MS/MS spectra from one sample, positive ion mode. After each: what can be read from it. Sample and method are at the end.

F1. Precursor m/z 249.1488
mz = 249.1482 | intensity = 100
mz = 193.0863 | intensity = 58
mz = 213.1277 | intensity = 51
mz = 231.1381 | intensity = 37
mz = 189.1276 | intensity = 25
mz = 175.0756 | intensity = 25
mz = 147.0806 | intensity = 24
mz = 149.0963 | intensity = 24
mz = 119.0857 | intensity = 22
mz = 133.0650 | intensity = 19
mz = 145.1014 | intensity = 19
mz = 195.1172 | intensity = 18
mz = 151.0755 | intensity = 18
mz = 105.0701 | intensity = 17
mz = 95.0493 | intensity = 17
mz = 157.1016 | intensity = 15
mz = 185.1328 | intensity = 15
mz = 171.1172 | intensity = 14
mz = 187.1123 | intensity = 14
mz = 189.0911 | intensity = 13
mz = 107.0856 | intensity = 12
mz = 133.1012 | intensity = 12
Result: Ion formula C15H21O3+; adduct and structure open. Retention time: 410 s.
Fragment ions: 249.1482 = precursor; 231.1381 = C15H19O2+ (loss of H2O); 213.1277 = C15H17O+ (loss of 2 H2O); 195.1172 = C15H15+ (loss of 3 H2O); 193.0863 = C11H13O3+ (loss of C4H8); 189.1276 = C13H17O+ (loss of C2H4O2); 189.0911 = C12H13O2+ (loss of C3H8O); 187.1123 = C13H15O+ (loss of C2H6O2); 185.1328 = C14H17+ (loss of CH2O2 + H2O); 175.0756 = C11H11O2+ (loss of C4H10O); 171.1172 = C13H15+ (loss of C2H6O3); 157.1016 = C12H13+ (loss of C3H8O3); 151.0755 = C9H11O2+ (loss of C6H10O); 149.0963 = C10H13O+ (loss of C5H8O2); 147.0806 = C10H11O+ (loss of C5H10O2); 145.1014 = C11H13+ (loss of C4H8O3); 133.1012 = C10H13+ (loss of C5H8O3); 133.0650 = C9H9O+ (loss of C6H12O2); 119.0857 = C9H11+ (loss of C6H10O3); 107.0856 = C8H11+ (loss of C7H10O3); 105.0701 = C8H9+ (loss of C7H12O3); 95.0493 = C6H7O+ (loss of C9H14O2)

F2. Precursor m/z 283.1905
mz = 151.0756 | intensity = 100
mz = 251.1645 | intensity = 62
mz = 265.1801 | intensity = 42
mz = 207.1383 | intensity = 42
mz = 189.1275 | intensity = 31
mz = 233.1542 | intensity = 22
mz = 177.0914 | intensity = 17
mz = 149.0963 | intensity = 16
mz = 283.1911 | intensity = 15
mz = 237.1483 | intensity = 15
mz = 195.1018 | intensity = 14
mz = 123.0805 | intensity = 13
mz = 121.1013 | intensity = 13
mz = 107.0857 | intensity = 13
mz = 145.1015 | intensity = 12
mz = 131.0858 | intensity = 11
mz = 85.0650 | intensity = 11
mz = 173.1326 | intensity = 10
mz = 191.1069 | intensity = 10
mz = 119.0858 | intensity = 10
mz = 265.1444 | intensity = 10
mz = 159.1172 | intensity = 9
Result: Ion formula C16H27O4+; adduct and structure open. Retention time: 414 s.
Fragment ions: 283.1911 = precursor; 265.1801 = C16H25O3+ (loss of H2O); 251.1645 = C15H23O3+ (loss of CH4O); 237.1483 = C14H21O3+ (loss of C2H6O); 233.1542 = C15H21O2+ (loss of CH6O2); 207.1383 = C13H19O2+ (loss of C3H8O2); 195.1018 = C11H15O3+ (loss of C5H12O); 189.1275 = C13H17O+ (loss of C3H10O3); 173.1326 = C13H17+ (loss of C3H10O4); 151.0756 = C9H11O2+ (loss of C7H16O2); 149.0963 = C10H13O+ (loss of C6H14O3); 145.1015 = C11H13+ (loss of C5H14O4); 131.0858 = C10H11+ (loss of C6H16O4); 123.0805 = C8H11O+ (loss of C8H16O3); 121.1013 = C9H13+ (loss of C7H14O4); 119.0858 = C9H11+ (loss of C7H16O4); 107.0857 = C8H11+ (loss of C8H16O4); 85.0650 = C5H9O+ (loss of C11H18O3)

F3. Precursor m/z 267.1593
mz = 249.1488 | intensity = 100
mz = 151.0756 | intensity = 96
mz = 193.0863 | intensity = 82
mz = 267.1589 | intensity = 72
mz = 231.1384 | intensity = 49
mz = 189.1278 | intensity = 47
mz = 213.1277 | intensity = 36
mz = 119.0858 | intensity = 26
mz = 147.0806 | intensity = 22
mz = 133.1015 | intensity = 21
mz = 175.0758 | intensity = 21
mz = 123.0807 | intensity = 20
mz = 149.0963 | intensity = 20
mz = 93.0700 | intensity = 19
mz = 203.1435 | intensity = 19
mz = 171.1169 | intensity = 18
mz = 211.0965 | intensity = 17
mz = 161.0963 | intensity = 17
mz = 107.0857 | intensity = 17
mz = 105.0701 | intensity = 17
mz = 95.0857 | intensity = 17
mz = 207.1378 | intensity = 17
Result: Likely formula C15H22O4 ([M+H]+, ion C15H23O4+). Retention time: 416 s.
Fragment ions: 267.1589 = precursor; 249.1488 = C15H21O3+ (loss of H2O); 231.1384 = C15H19O2+ (loss of 2 H2O); 213.1277 = C15H17O+ (loss of 3 H2O); 211.0965 = C11H15O4+ (loss of C4H8); 207.1378 = C13H19O2+ (loss of C2H4O2); 203.1435 = C14H19O+ (loss of CH2O2 + H2O); 193.0863 = C11H13O3+ (loss of C4H10O); 189.1278 = C13H17O+ (loss of C2H6O3); 171.1169 = C13H15+ (loss of C2H8O4); 161.0963 = C11H13O+ (loss of C4H10O3); 151.0756 = C9H11O2+ (loss of C6H12O2); 149.0963 = C10H13O+ (loss of C5H10O3); 147.0806 = C10H11O+ (loss of C5H12O3); 133.1015 = C10H13+ (loss of C5H10O4); 123.0807 = C8H11O+ (loss of C7H12O3); 119.0858 = C9H11+ (loss of C6H12O4); 107.0857 = C8H11+ (loss of C7H12O4); 105.0701 = C8H9+ (loss of C7H14O4); 95.0857 = C7H11+ (loss of C8H12O4); 93.0700 = C7H9+ (loss of C8H14O4)

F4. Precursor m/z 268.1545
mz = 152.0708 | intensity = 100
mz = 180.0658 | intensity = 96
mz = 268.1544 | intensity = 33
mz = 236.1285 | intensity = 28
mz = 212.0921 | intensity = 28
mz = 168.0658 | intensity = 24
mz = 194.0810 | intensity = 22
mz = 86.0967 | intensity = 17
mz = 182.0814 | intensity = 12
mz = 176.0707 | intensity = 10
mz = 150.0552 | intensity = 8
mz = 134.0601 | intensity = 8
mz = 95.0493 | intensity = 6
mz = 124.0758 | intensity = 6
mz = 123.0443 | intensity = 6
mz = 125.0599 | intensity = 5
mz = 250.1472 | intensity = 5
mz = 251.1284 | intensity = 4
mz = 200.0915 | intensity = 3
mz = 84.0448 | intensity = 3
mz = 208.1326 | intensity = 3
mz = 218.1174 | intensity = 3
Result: Ion formula C14H22NO4+; adduct and structure open. Retention time: 417 s.
Fragment ions: 268.1544 = precursor; 236.1285 = C13H18NO3+ (loss of CH4O); 212.0921 = C10H14NO4+ (loss of C4H8); 194.0810 = C10H12NO3+ (loss of C4H10O); 182.0814 = C9H12NO3+ (loss of C5H10O); 180.0658 = C9H10NO3+ (loss of C5H12O); 168.0658 = C8H10NO3+ (loss of C6H12O); 152.0708 = C8H10NO2+ (loss of C6H12O2); 150.0552 = C8H8NO2+ (loss of C6H14O2); 134.0601 = C8H8NO+ (loss of C6H14O3); 125.0599 = C7H9O2+ (loss of C7H13NO2); 124.0758 = C7H10NO+ (loss of C7H12O3); 123.0443 = C7H7O2+ (loss of C7H15NO2); 95.0493 = C6H7O+ (loss of C8H15NO3); 86.0967 = C5H12N+ (loss of C9H10O4)

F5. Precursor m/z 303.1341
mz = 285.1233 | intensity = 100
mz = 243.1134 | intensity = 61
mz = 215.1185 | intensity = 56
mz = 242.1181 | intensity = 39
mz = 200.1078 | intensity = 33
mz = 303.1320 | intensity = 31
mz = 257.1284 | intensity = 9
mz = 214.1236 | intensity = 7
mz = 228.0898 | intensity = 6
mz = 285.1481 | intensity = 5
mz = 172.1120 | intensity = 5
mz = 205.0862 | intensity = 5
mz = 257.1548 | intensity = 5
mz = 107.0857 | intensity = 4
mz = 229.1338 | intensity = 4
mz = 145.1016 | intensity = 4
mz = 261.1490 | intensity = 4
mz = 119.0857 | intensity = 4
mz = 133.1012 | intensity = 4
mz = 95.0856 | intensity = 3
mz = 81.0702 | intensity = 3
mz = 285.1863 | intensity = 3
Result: Likely formula C16H18N2O4 ([M+H]+, ion C16H19N2O4+). Retention time: 419 s.
Fragment ions: 303.1320 = precursor; 285.1233 = C16H17N2O3+ (loss of H2O); 257.1284 = C15H17N2O2+ (loss of CH2O2); 243.1134 = C14H15N2O2+ (loss of C2H4O2); 242.1181 = C15H16NO2+ (loss of CH3NO2); 215.1185 = C13H15N2O+ (loss of C3H4O3); 214.1236 = C14H16NO+ (loss of C2H3NO3); 205.0862 = C12H13O3+ (loss of C4H6N2O); 200.1078 = C13H14NO+ (loss of C3H5NO3); 172.1120 = C12H14N+ (loss of C4H5NO4); 107.0857 = C8H11+ (loss of C8H8N2O4)

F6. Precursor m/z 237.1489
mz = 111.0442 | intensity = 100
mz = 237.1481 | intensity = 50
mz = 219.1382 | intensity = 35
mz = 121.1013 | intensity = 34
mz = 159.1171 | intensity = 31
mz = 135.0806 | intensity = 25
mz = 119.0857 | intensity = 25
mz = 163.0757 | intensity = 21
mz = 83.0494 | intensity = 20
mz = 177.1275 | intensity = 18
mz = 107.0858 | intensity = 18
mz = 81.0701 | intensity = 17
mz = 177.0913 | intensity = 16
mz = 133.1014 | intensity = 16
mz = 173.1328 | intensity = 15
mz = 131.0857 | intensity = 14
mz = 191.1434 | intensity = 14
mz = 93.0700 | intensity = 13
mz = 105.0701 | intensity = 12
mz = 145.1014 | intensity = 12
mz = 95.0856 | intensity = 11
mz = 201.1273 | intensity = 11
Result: Likely formula C14H20O3 ([M+H]+, ion C14H21O3+). Retention time: 419 s.
Fragment ions: 237.1481 = precursor; 219.1382 = C14H19O2+ (loss of H2O); 201.1273 = C14H17O+ (loss of 2 H2O); 191.1434 = C13H19O+ (loss of CH2O2); 177.1275 = C12H17O+ (loss of C2H4O2); 177.0913 = C11H13O2+ (loss of C3H8O); 173.1328 = C13H17+ (loss of CH2O2 + H2O); 163.0757 = C10H11O2+ (loss of C4H10O); 159.1171 = C12H15+ (loss of C2H6O3); 145.1014 = C11H13+ (loss of C3H8O3); 135.0806 = C9H11O+ (loss of C5H10O2); 133.1014 = C10H13+ (loss of C4H8O3); 131.0857 = C10H11+ (loss of C4H10O3); 121.1013 = C9H13+ (loss of C5H8O3); 119.0857 = C9H11+ (loss of C5H10O3); 111.0442 = C6H7O2+ (loss of C8H14O); 107.0858 = C8H11+ (loss of C6H10O3); 105.0701 = C8H9+ (loss of C6H12O3); 95.0856 = C7H11+ (loss of C7H10O3); 93.0700 = C7H9+ (loss of C7H12O3); 83.0494 = C5H7O+ (loss of C9H14O2); 81.0701 = C6H9+ (loss of C8H12O3)

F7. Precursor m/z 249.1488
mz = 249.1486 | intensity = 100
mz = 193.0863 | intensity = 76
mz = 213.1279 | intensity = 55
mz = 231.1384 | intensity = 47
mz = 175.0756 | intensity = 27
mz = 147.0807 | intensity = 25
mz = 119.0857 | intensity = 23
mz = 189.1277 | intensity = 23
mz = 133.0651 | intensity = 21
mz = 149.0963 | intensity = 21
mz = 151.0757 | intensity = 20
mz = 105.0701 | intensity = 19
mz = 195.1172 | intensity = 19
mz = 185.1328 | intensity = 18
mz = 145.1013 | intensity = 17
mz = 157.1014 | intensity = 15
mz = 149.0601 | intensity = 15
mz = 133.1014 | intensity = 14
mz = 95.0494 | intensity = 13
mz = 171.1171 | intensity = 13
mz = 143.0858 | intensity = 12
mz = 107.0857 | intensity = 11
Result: Ion formula C15H21O3+; adduct and structure open. Retention time: 422 s.
Fragment ions: 249.1486 = precursor; 231.1384 = C15H19O2+ (loss of H2O); 213.1279 = C15H17O+ (loss of 2 H2O); 195.1172 = C15H15+ (loss of 3 H2O); 193.0863 = C11H13O3+ (loss of C4H8); 189.1277 = C13H17O+ (loss of C2H4O2); 185.1328 = C14H17+ (loss of CH2O2 + H2O); 175.0756 = C11H11O2+ (loss of C4H10O); 171.1171 = C13H15+ (loss of C2H6O3); 157.1014 = C12H13+ (loss of C3H8O3); 151.0757 = C9H11O2+ (loss of C6H10O); 149.0963 = C10H13O+ (loss of C5H8O2); 149.0601 = C9H9O2+ (loss of C6H12O); 147.0807 = C10H11O+ (loss of C5H10O2); 145.1013 = C11H13+ (loss of C4H8O3); 143.0858 = C11H11+ (loss of C4H10O3); 133.1014 = C10H13+ (loss of C5H8O3); 133.0651 = C9H9O+ (loss of C6H12O2); 119.0857 = C9H11+ (loss of C6H10O3); 107.0857 = C8H11+ (loss of C7H10O3); 105.0701 = C8H9+ (loss of C7H12O3); 95.0494 = C6H7O+ (loss of C9H14O2)

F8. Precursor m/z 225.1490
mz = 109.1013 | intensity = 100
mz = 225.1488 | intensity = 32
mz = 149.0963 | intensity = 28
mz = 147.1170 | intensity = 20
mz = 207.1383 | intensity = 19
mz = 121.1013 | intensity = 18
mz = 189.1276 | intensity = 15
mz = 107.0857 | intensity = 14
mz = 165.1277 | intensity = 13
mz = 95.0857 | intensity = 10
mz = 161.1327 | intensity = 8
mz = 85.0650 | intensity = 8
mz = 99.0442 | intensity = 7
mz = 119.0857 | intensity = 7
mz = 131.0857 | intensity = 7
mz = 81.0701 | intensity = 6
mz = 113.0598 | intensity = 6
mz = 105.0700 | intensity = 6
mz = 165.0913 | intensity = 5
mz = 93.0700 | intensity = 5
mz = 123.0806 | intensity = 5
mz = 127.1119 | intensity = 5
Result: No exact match. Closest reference: 7-methylidene-10-oxo-4-propan-2-ylundec-5-enoic acid, C=C(C=CC(CCC(=O)O)C(C)C)CCC(C)=O ([M+H]+ 253.1798), shifted by -28.0313 (-C2H4). Ion C13H21O3+, neutral C13H20O3. The formula is firmer than the structure. Retention time: 425 s.
Fragment ions: 225.1488 = precursor; 207.1383 = C13H19O2+ (loss of H2O); 189.1276 = C13H17O+ (loss of 2 H2O); 165.1277 = C11H17O+ (loss of C2H4O2); 165.0913 = C10H13O2+ (loss of C3H8O); 161.1327 = C12H17+ (loss of CH2O2 + H2O); 149.0963 = C10H13O+ (loss of C3H8O2); 147.1170 = C11H15+ (loss of C2H6O3); 131.0857 = C10H11+ (loss of C3H10O3); 127.1119 = C8H15O+ (loss of C5H6O2); 123.0806 = C8H11O+ (loss of C5H10O2); 121.1013 = C9H13+ (loss of C4H8O3); 119.0857 = C9H11+ (loss of C4H10O3); 113.0598 = C6H9O2+ (loss of C7H12O); 109.1013 = C8H13+ (loss of C5H8O3); 107.0857 = C8H11+ (loss of C5H10O3); 105.0700 = C8H9+ (loss of C5H12O3); 99.0442 = C5H7O2+ (loss of C8H14O); 95.0857 = C7H11+ (loss of C6H10O3); 93.0700 = C7H9+ (loss of C6H12O3); 85.0650 = C5H9O+ (loss of C8H12O2); 81.0701 = C6H9+ (loss of C7H12O3)

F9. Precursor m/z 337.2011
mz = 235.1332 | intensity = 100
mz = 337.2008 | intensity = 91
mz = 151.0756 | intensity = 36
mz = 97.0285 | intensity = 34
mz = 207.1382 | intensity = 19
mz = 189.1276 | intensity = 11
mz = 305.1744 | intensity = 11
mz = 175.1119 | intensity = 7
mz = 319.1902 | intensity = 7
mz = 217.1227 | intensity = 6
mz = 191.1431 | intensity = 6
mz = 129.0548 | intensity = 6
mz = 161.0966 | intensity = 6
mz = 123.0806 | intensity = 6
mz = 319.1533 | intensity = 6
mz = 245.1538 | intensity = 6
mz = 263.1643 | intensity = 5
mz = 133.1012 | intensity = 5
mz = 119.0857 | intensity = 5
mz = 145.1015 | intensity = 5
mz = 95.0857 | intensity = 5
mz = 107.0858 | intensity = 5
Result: Ion formula C19H29O5+; adduct and structure open. Retention time: 426 s.
Fragment ions: 337.2008 = precursor; 319.1902 = C19H27O4+ (loss of H2O); 305.1744 = C18H25O4+ (loss of CH4O); 263.1643 = C16H23O3+ (loss of C3H6O2); 245.1538 = C16H21O2+ (loss of C3H8O3); 235.1332 = C14H19O3+ (loss of C5H10O2); 217.1227 = C14H17O2+ (loss of C5H12O3); 207.1382 = C13H19O2+ (loss of C6H10O3); 191.1431 = C13H19O+ (loss of C6H10O4); 189.1276 = C13H17O+ (loss of C6H12O4); 175.1119 = C12H15O+ (loss of C7H14O4); 161.0966 = C11H13O+ (loss of C8H16O4); 151.0756 = C9H11O2+ (loss of C10H18O3); 145.1015 = C11H13+ (loss of C8H16O5); 133.1012 = C10H13+; 129.0548 = C6H9O3+; 123.0806 = C8H11O+; 119.0857 = C9H11+; 107.0858 = C8H11+; 97.0285 = C5H5O2+; 95.0857 = C7H11+

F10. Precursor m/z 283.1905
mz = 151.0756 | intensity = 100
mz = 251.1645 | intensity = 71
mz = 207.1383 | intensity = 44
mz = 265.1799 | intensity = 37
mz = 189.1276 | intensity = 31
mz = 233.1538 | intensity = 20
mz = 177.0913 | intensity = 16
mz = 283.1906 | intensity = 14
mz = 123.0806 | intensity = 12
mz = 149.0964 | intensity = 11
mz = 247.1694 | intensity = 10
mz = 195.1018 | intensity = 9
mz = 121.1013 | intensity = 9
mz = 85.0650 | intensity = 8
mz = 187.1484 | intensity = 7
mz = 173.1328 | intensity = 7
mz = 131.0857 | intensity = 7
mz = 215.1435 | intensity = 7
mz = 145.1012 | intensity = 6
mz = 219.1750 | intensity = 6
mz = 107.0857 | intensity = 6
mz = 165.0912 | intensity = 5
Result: Likely formula C16H26O4 ([M+H]+, ion C16H27O4+). Retention time: 427 s.
Fragment ions: 283.1906 = precursor; 265.1799 = C16H25O3+ (loss of H2O); 251.1645 = C15H23O3+ (loss of CH4O); 247.1694 = C16H23O2+ (loss of 2 H2O); 233.1538 = C15H21O2+ (loss of CH6O2); 219.1750 = C15H23O+ (loss of CH2O2 + H2O); 215.1435 = C15H19O+ (loss of CH8O3); 207.1383 = C13H19O2+ (loss of C3H8O2); 195.1018 = C11H15O3+ (loss of C5H12O); 189.1276 = C13H17O+ (loss of C3H10O3); 187.1484 = C14H19+ (loss of C2H8O4); 173.1328 = C13H17+ (loss of C3H10O4); 165.0912 = C10H13O2+ (loss of C6H14O2); 151.0756 = C9H11O2+ (loss of C7H16O2); 149.0964 = C10H13O+ (loss of C6H14O3); 145.1012 = C11H13+ (loss of C5H14O4); 131.0857 = C10H11+ (loss of C6H16O4); 123.0806 = C8H11O+ (loss of C8H16O3); 121.1013 = C9H13+ (loss of C7H14O4); 107.0857 = C8H11+ (loss of C8H16O4); 85.0650 = C5H9O+ (loss of C11H18O3)

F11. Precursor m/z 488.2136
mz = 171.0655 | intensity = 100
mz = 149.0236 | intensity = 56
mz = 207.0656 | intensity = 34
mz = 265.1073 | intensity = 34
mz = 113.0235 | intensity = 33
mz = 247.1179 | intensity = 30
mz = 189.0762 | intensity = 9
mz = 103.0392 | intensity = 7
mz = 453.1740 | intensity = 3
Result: Likely formula C22H30O11 ([M+NH4]+, ion C22H34NO11+). Retention time: 427 s.
Fragment ions: 265.1073 = C14H17O5+; 247.1179 = C11H19O6+; 207.0656 = C11H11O4+; 189.0762 = C8H13O5+; 171.0655 = C8H11O4+; 149.0236 = C8H5O3+; 113.0235 = C5H5O3+; 103.0392 = C4H7O3+

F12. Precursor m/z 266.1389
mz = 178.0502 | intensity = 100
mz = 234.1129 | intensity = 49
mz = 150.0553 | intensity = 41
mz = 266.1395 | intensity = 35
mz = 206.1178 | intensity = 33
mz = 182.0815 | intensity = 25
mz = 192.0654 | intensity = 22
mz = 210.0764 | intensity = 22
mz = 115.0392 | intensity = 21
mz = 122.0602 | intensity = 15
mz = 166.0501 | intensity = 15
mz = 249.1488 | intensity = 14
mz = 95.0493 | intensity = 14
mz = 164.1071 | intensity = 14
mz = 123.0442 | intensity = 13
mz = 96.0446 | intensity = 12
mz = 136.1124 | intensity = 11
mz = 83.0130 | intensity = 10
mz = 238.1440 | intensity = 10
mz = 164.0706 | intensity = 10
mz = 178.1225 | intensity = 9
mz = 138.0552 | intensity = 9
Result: Ion formula C14H20NO4+; adduct and structure open. Retention time: 428 s.
Fragment ions: 266.1395 = precursor; 238.1440 = C13H20NO3+ (loss of CO); 234.1129 = C13H16NO3+ (loss of CH4O); 210.0764 = C10H12NO4+ (loss of C4H8); 206.1178 = C12H16NO2+ (loss of C2H4O2); 192.0654 = C10H10NO3+ (loss of C4H10O); 182.0815 = C9H12NO3+ (loss of C5H8O); 178.1225 = C11H16NO+ (loss of C3H4O3); 178.0502 = C9H8NO3+ (loss of C5H12O); 166.0501 = C8H8NO3+ (loss of C6H12O); 164.1071 = C10H14NO+ (loss of C4H6O3); 164.0706 = C9H10NO2+ (loss of C5H10O2); 150.0553 = C8H8NO2+ (loss of C6H12O2); 138.0552 = C7H8NO2+ (loss of C7H12O2); 136.1124 = C9H14N+ (loss of C5H6O4); 123.0442 = C7H7O2+ (loss of C7H13NO2); 122.0602 = C7H8NO+ (loss of C7H12O3); 115.0392 = C5H7O3+ (loss of C9H13NO); 96.0446 = C5H6NO+ (loss of C9H14O3); 95.0493 = C6H7O+ (loss of C8H13NO3); 83.0130 = C4H3O2+ (loss of C10H17NO2)

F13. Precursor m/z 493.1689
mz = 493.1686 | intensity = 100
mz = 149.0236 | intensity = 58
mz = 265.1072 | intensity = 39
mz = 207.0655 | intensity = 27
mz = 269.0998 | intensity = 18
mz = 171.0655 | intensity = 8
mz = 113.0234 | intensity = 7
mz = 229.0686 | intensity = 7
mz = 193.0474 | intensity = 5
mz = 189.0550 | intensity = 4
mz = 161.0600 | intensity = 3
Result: Likely formula C22H30O11 ([M+Na]+, ion C22H30NaO11+). Retention time: 428 s.
Fragment ions: 493.1686 = precursor; 269.0998 = C11H18NaO6+; 265.1072 = C14H17O5+; 229.0686 = C8H14NaO6+; 207.0655 = C11H11O4+; 193.0474 = C8H10NaO4+; 189.0550 = C11H9O3+; 171.0655 = C8H11O4+; 161.0600 = C10H9O2+; 149.0236 = C8H5O3+; 113.0234 = C5H5O3+

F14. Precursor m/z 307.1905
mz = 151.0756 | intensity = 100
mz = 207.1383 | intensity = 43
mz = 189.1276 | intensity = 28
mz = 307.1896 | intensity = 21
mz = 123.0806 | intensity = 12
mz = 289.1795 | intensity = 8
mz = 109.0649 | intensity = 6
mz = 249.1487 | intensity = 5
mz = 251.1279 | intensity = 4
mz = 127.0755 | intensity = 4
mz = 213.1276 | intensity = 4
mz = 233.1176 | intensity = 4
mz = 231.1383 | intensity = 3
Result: Ion formula C18H27O4+; adduct and structure open. Retention time: 429 s.
Fragment ions: 307.1896 = precursor; 289.1795 = C18H25O3+ (loss of H2O); 251.1279 = C14H19O4+ (loss of C4H8); 249.1487 = C15H21O3+ (loss of C3H6O); 213.1276 = C15H17O+ (loss of C3H10O3); 207.1383 = C13H19O2+ (loss of C5H8O2); 189.1276 = C13H17O+ (loss of C5H10O3); 151.0756 = C9H11O2+ (loss of C9H16O2); 127.0755 = C7H11O2+ (loss of C11H16O2); 123.0806 = C8H11O+ (loss of C10H16O3); 109.0649 = C7H9O+ (loss of C11H18O3)

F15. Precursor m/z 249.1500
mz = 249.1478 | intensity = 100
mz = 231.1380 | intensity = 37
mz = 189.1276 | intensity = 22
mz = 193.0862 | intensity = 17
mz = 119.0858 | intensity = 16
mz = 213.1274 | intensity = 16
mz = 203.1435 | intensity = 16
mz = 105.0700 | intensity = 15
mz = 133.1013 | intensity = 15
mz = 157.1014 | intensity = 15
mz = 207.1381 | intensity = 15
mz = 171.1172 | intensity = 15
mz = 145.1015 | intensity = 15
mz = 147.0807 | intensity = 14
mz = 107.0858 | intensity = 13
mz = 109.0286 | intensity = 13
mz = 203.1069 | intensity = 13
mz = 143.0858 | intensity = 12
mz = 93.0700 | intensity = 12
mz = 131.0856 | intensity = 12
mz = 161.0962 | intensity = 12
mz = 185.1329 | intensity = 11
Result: Ion formula C15H21O3+; adduct and structure open. Retention time: 429 s.
Structure candidates for C15H20O3 [M+H]+, most likely first: Damsin, C=C1C(=O)OC2C1CCC(C)C1CCC(=O)C12C (0.09); parthenolide, C=C1C(=O)OC2C1CCC(C)=CCCC1(C)OC21 (0.08); something else (0.83)
Fragment ions: 249.1478 = precursor; 231.1380 = C15H19O2+ (loss of H2O); 213.1274 = C15H17O+ (loss of 2 H2O); 207.1381 = C13H19O2+ (loss of C2H2O); 203.1435 = C14H19O+ (loss of CH2O2); 203.1069 = C13H15O2+ (loss of C2H6O); 193.0862 = C11H13O3+ (loss of C4H8); 189.1276 = C13H17O+ (loss of C2H4O2); 185.1329 = C14H17+ (loss of CH2O2 + H2O); 171.1172 = C13H15+ (loss of C2H6O3); 161.0962 = C11H13O+ (loss of C4H8O2); 157.1014 = C12H13+ (loss of C3H8O3); 147.0807 = C10H11O+ (loss of C5H10O2); 145.1015 = C11H13+ (loss of C4H8O3); 143.0858 = C11H11+ (loss of C4H10O3); 133.1013 = C10H13+ (loss of C5H8O3); 131.0856 = C10H11+ (loss of C5H10O3); 119.0858 = C9H11+ (loss of C6H10O3); 109.0286 = C6H5O2+ (loss of C9H16O); 107.0858 = C8H11+ (loss of C7H10O3); 105.0700 = C8H9+ (loss of C7H12O3); 93.0700 = C7H9+ (loss of C8H12O3)

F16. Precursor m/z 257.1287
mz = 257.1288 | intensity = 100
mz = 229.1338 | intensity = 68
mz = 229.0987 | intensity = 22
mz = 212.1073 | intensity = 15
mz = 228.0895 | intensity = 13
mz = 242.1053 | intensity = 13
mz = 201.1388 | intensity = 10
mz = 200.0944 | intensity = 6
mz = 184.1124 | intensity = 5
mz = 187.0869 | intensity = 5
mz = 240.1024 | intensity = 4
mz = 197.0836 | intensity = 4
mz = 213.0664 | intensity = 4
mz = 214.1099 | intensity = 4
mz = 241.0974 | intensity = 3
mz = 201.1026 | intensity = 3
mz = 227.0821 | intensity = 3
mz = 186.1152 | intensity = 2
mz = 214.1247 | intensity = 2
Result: Ion formula C15H17N2O2+; adduct and structure open. Retention time: 434 s.
Fragment ions: 257.1288 = precursor; 242.1053 = C14H14N2O2+•; 241.0974 = C14H13N2O2+ (loss of CH4); 240.1024 = C15H14NO2+ (loss of NH3); 229.1338 = C14H17N2O+ (loss of CO); 228.0895 = C13H12N2O2+•; 227.0821 = C13H11N2O2+ (loss of C2H6); 213.0664 = C12H9N2O2+ (loss of C3H8); 212.1073 = C14H14NO+ (loss of CH3NO); 201.1388 = C13H17N2+ (loss of C2O2); 201.1026 = C12H13N2O+ (loss of C3H4O); 187.0869 = C11H11N2O+ (loss of C4H6O); 184.1124 = C13H14N+ (loss of C2H3NO2)

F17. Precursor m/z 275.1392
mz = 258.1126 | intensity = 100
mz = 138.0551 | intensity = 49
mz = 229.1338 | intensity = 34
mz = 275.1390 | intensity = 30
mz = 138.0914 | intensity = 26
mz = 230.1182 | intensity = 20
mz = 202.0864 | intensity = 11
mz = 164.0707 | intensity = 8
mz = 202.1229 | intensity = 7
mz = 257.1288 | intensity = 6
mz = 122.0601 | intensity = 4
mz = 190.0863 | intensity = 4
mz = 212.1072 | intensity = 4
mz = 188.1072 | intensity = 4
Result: Ion formula C15H19N2O3+; adduct and structure open. Retention time: 435 s.
Fragment ions: 275.1390 = precursor; 258.1126 = C15H16NO3+ (loss of NH3); 257.1288 = C15H17N2O2+ (loss of H2O); 230.1182 = C14H16NO2+ (loss of CH3NO); 229.1338 = C14H17N2O+ (loss of CH2O2); 202.1229 = C13H16NO+ (loss of C2H3NO2); 202.0864 = C12H12NO2+ (loss of C3H7NO); 164.0707 = C9H10NO2+ (loss of C6H9NO); 138.0914 = C8H12NO+ (loss of C7H7NO2); 138.0551 = C7H8NO2+ (loss of C8H11NO); 122.0601 = C7H8NO+ (loss of C8H11NO2)

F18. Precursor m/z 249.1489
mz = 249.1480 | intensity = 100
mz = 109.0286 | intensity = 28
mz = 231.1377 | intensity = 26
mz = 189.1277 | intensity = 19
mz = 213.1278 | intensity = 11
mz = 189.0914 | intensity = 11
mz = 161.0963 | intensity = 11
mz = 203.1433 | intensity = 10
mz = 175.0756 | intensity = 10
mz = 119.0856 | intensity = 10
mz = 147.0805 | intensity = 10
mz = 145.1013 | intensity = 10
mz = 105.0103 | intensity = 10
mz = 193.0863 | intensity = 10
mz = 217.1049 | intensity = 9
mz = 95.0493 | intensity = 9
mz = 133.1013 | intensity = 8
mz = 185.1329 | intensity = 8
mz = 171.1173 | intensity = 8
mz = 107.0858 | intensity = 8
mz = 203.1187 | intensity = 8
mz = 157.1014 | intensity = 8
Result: Ion formula C15H21O3+; adduct and structure open. Retention time: 435 s.
Fragment ions: 249.1480 = precursor; 231.1377 = C15H19O2+ (loss of H2O); 213.1278 = C15H17O+ (loss of 2 H2O); 203.1433 = C14H19O+ (loss of CH2O2); 193.0863 = C11H13O3+ (loss of C4H8); 189.1277 = C13H17O+ (loss of C2H4O2); 189.0914 = C12H13O2+ (loss of C3H8O); 185.1329 = C14H17+ (loss of CH2O2 + H2O); 175.0756 = C11H11O2+ (loss of C4H10O); 171.1173 = C13H15+ (loss of C2H6O3); 161.0963 = C11H13O+ (loss of C4H8O2); 157.1014 = C12H13+ (loss of C3H8O3); 147.0805 = C10H11O+ (loss of C5H10O2); 145.1013 = C11H13+ (loss of C4H8O3); 133.1013 = C10H13+ (loss of C5H8O3); 119.0856 = C9H11+ (loss of C6H10O3); 109.0286 = C6H5O2+ (loss of C9H16O); 107.0858 = C8H11+ (loss of C7H10O3); 95.0493 = C6H7O+ (loss of C9H14O2)

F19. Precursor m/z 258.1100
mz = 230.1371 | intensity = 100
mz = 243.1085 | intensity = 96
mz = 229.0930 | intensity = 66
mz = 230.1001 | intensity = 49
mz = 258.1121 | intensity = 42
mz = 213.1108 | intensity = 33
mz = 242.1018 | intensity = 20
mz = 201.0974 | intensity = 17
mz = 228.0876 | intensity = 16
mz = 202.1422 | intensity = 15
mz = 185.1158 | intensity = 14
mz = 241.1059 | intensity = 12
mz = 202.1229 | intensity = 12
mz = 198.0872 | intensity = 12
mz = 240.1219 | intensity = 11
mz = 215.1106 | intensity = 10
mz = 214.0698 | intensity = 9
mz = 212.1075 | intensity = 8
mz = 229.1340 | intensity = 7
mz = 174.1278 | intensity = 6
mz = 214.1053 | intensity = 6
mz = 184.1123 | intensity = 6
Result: Unknown. Retention time: 437 s.

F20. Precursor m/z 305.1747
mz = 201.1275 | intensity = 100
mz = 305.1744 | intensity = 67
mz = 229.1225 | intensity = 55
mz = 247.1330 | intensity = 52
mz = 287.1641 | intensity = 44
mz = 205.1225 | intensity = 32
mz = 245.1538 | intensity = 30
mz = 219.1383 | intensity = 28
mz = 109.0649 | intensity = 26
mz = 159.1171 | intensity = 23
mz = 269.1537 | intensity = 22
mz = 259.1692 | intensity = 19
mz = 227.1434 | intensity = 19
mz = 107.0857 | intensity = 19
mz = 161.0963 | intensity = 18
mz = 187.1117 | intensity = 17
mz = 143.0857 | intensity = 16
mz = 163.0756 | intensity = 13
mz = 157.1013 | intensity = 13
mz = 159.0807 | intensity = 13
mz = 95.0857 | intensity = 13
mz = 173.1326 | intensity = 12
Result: Ion formula C18H25O4+; adduct and structure open. Retention time: 443 s.
Fragment ions: 305.1744 = precursor; 287.1641 = C18H23O3+ (loss of H2O); 269.1537 = C18H21O2+ (loss of 2 H2O); 259.1692 = C17H23O2+ (loss of CH2O2); 247.1330 = C15H19O3+ (loss of C3H6O); 245.1538 = C16H21O2+ (loss of C2H4O2); 229.1225 = C15H17O2+ (loss of C3H8O2); 227.1434 = C16H19O+ (loss of C2H6O3); 219.1383 = C14H19O2+ (loss of C4H6O2); 205.1225 = C13H17O2+ (loss of C5H8O2); 201.1275 = C14H17O+ (loss of C4H8O3); 187.1117 = C13H15O+ (loss of C5H10O3); 173.1326 = C13H17+ (loss of C5H8O4); 163.0756 = C10H11O2+ (loss of C8H14O2); 161.0963 = C11H13O+ (loss of C7H12O3); 159.1171 = C12H15+ (loss of C6H10O4); 159.0807 = C11H11O+ (loss of C7H14O3); 157.1013 = C12H13+ (loss of C6H12O4); 143.0857 = C11H11+ (loss of C7H14O4); 109.0649 = C7H9O+ (loss of C11H16O3); 107.0857 = C8H11+ (loss of C10H14O4); 95.0857 = C7H11+

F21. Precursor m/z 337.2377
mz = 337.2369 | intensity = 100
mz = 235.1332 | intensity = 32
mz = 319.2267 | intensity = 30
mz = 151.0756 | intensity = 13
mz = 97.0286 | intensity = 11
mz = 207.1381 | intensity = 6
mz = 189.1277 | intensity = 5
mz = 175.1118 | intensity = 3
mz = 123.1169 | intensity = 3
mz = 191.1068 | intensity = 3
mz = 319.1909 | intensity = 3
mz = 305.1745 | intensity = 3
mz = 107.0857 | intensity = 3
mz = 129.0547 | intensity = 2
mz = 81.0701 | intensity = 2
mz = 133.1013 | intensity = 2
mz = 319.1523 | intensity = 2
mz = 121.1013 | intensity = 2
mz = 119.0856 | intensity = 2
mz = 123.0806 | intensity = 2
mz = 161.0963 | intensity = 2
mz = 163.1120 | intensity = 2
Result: Ion formula C20H33O4+; adduct and structure open. Retention time: 445 s.
Fragment ions: 337.2369 = precursor; 319.2267 = C20H31O3+ (loss of H2O); 235.1332 = C14H19O3+ (loss of C6H14O); 207.1381 = C13H19O2+ (loss of C7H14O2); 191.1068 = C12H15O2+ (loss of C8H18O2); 189.1277 = C13H17O+ (loss of C7H16O3); 175.1118 = C12H15O+ (loss of C8H18O3); 163.1120 = C11H15O+ (loss of C9H18O3); 161.0963 = C11H13O+ (loss of C9H20O3); 151.0756 = C9H11O2+ (loss of C11H22O2); 133.1013 = C10H13+; 129.0547 = C6H9O3+; 123.1169 = C9H15+; 123.0806 = C8H11O+; 121.1013 = C9H13+; 119.0856 = C9H11+; 107.0857 = C8H11+; 97.0286 = C5H5O2+; 81.0701 = C6H9+

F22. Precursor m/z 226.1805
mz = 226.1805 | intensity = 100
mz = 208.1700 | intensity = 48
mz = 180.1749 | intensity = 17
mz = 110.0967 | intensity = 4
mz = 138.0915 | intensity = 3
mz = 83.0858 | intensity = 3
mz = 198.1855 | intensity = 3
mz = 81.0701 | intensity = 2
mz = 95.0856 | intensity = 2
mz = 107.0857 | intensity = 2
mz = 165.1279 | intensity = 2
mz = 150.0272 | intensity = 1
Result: Likely formula C13H23NO2 ([M+H]+, ion C13H24NO2+). Retention time: 447 s.
Fragment ions: 226.1805 = precursor; 208.1700 = C13H22NO+ (loss of H2O); 198.1855 = C12H24NO+ (loss of CO); 180.1749 = C12H22N+ (loss of CH2O2); 138.0915 = C8H12NO+ (loss of C5H12O); 110.0967 = C7H12N+ (loss of C6H12O2); 107.0857 = C8H11+ (loss of C5H13NO2); 95.0856 = C7H11+ (loss of C6H13NO2); 83.0858 = C6H11+ (loss of C7H13NO2); 81.0701 = C6H9+ (loss of C7H15NO2)

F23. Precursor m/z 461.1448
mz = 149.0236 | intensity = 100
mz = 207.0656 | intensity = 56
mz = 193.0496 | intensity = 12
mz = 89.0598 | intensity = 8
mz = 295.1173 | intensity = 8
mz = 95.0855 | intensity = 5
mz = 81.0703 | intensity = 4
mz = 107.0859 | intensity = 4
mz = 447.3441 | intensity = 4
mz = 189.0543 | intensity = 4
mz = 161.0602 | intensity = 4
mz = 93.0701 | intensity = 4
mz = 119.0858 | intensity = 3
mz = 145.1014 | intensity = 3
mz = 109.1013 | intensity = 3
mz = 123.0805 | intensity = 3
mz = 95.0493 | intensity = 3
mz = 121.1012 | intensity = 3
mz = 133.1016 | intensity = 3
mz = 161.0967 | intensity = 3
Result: Likely formula C23H24O10 ([M+H]+, ion C23H25O10+). Retention time: 447 s.
Fragment ions: 295.1173 = C15H19O6+ (loss of C8H6O4); 207.0656 = C11H11O4+; 193.0496 = C10H9O4+; 149.0236 = C8H5O3+; 107.0859 = C8H11+; 95.0855 = C7H11+; 89.0598 = C4H9O2+; 81.0703 = C6H9+

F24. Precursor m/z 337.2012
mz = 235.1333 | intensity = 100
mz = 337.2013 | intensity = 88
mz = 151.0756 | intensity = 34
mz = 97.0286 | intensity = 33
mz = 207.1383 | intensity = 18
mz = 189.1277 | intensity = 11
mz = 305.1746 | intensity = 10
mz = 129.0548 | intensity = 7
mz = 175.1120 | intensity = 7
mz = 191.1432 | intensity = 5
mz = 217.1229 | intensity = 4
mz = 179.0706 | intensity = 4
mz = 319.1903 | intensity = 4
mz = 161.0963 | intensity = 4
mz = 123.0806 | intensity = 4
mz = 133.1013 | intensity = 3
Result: Likely formula C19H28O5 ([M+H]+, ion C19H29O5+). Retention time: 447 s.
Fragment ions: 337.2013 = precursor; 319.1903 = C19H27O4+ (loss of H2O); 305.1746 = C18H25O4+ (loss of CH4O); 235.1333 = C14H19O3+ (loss of C5H10O2); 217.1229 = C14H17O2+ (loss of C5H12O3); 207.1383 = C13H19O2+ (loss of C6H10O3); 191.1432 = C13H19O+ (loss of C6H10O4); 189.1277 = C13H17O+ (loss of C6H12O4); 179.0706 = C10H11O3+ (loss of C9H18O2); 175.1120 = C12H15O+ (loss of C7H14O4); 161.0963 = C11H13O+ (loss of C8H16O4); 151.0756 = C9H11O2+ (loss of C10H18O3); 129.0548 = C6H9O3+; 97.0286 = C5H5O2+

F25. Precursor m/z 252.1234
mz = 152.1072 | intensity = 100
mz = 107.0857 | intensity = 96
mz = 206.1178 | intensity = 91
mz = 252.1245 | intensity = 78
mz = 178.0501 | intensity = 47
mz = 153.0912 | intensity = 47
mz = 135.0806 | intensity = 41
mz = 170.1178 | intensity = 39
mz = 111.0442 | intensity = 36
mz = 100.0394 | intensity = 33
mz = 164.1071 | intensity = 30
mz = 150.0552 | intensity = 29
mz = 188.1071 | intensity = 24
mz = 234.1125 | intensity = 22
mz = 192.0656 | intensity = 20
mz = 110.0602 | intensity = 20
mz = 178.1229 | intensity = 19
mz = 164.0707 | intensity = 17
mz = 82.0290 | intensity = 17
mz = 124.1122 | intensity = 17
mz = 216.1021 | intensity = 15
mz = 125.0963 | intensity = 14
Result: Ion formula C13H18NO4+; adduct and structure open. Retention time: 447 s.
Fragment ions: 252.1245 = precursor; 234.1125 = C13H16NO3+ (loss of H2O); 216.1021 = C13H14NO2+ (loss of 2 H2O); 206.1178 = C12H16NO2+ (loss of CH2O2); 192.0656 = C10H10NO3+ (loss of C3H8O); 188.1071 = C12H14NO+ (loss of CH2O2 + H2O); 178.1229 = C11H16NO+ (loss of C2H2O3); 178.0501 = C9H8NO3+ (loss of C4H10O); 170.1178 = C9H16NO2+ (loss of C4H2O2); 164.1071 = C10H14NO+ (loss of C3H4O3); 164.0707 = C9H10NO2+ (loss of C4H8O2); 153.0912 = C9H13O2+ (loss of C4H5NO2); 152.1072 = C9H14NO+ (loss of C4H4O3); 150.0552 = C8H8NO2+ (loss of C5H10O2); 135.0806 = C9H11O+ (loss of C4H7NO3); 125.0963 = C8H13O+ (loss of C5H5NO3); 124.1122 = C8H14N+ (loss of C5H4O4); 111.0442 = C6H7O2+ (loss of C7H11NO2); 110.0602 = C6H8NO+ (loss of C7H10O3); 107.0857 = C8H11+ (loss of C5H7NO4); 100.0394 = C4H6NO2+ (loss of C9H12O2); 82.0290 = C4H4NO+ (loss of C9H14O3)

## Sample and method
Source given for the study: environmental samples
Mass spectrometer: Q Exactive
Preparation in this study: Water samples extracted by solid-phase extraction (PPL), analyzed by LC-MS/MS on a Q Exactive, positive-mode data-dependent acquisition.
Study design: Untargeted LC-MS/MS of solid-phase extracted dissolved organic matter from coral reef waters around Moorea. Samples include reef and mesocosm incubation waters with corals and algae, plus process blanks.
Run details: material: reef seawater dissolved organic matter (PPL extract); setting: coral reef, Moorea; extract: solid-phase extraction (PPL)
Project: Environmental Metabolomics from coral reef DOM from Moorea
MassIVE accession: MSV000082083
